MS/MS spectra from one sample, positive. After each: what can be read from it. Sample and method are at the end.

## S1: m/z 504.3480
104.1076:999[C5H14NO+] 504.3462:868[C26H51NO6P+ precursor] 86.0971:434[C5H12N+] 184.0738:351[C5H15NO4P+] 125.0004:340[C2H6O4P+] 181.0264:198[C5H10O5P+] 240.0993:147 363.2917:89[C23H39O3+] 81.0707:73[C6H9+] 95.0863:50[C7H11+] 121.1021:43[C9H13+]
-> C26H51NO6P+; most likely C26H50NO6P as [M+H]+. No structure assigned. Likely class: Glycerophospholipids. Retention 5.7 min.

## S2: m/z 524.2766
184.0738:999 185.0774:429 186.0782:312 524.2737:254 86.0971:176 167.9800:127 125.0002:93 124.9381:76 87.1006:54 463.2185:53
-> No confident match or formula. Retention 5.8 min.

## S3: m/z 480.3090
104.1076:999[C5H14NO+] 341.2962:704 339.2899:180[C21H39O3+] 340.2939:150 184.0737:133[C5H15NO4P+] 86.0971:99[C5H12N+] 125.0003:56[C2H6O4P+] 310.3018:53
-> The ion is C23H47NO7P+. Likely class: Glycerophospholipids. Retention 5.9 min.

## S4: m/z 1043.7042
184.0737:999[C5H15NO4P+] 104.1076:901[C5H14NO+] 522.3564:594 86.0971:167[C5H12N+] 504.3456:124[C26H51NO6P+] 125.0001:62[C2H6O4P+]
-> The ion is C52H105N2O14P2+. Likely class: Glycerophospholipids. Retention 6.0 min.

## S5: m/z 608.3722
272.1050:999[C12H19NO4P+] 192.1387:968[C12H18NO+] 174.1281:479[C12H16N+] 608.3719:253[C33H55NO7P+ precursor] 590.3618:79[C33H53NO6P+] 148.1123:63[C10H14N+]
-> C33H55NO7P+ fits the precursor and fragments; [M+H]+ of C33H54NO7P. Structure not assigned. Retention 6.2 min.

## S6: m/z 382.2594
318.2431:999[C20H32NO2+] 336.2542:600[C20H34NO3+] 382.2597:571[C21H36NO5+ precursor] 364.2485:253[C21H34NO4+] 277.2166:173[C18H29O2+] 121.1017:147[C9H13+] 290.2488:97[C19H32NO+] 135.1169:84[C10H15+] 300.2330:75[C20H30NO+] 81.0708:68[C6H9+] 307.7224:59 346.2381:58[C21H32NO3+] 93.0707:58[C7H9+] 95.0863:52[C7H11+] 307.7539:45 259.2067:44[C18H27O+] 96.0450:43[C5H6NO+] 354.2650:41[C20H36NO4+]
-> Tentative composition C21H36NO5+. Retention 6.3 min.

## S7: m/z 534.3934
104.1076:999[C5H14NO+] 534.3937:206[C28H57NO6P+ precursor] 184.0736:143[C5H15NO4P+] 86.0972:110[C5H12N+] 125.0002:65[C2H6O4P+]
-> The ion is C28H57NO6P+. Likely class: Glycerophospholipids. Retention 6.4 min.

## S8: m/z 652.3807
447.2853:999[C26H37F2N2O2+] 652.3814:683[C35H48F2N7O3+ precursor] 616.3593:435[C35H44F2N7O+] 228.0845:288 308.0515:240 246.0957:200[C11H14F2NO3+] 429.2746:181[C26H35F2N2O+] 532.3374:175 210.0739:152 290.0398:145[C13H6F2N3O3+] 367.3181:130[C24H41F2+] 120.9666:105 634.3685:81[C35H46F2N7O2+] 138.0530:77 272.0309:74 143.0321:73 126.0532:71 490.3255:65 192.0641:44
-> Level 4: C35H47F2N7O3 | [M+H]+. Retention 6.4 min.

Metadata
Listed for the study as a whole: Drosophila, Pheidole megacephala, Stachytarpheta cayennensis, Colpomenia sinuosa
Mass spectrometer: Q Exactive
Method: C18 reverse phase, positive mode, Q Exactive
Extract: methanol-water (4:1)
Latitude and longitude as deposited: 21.63 N, 158.04 W
Material: insect
Study: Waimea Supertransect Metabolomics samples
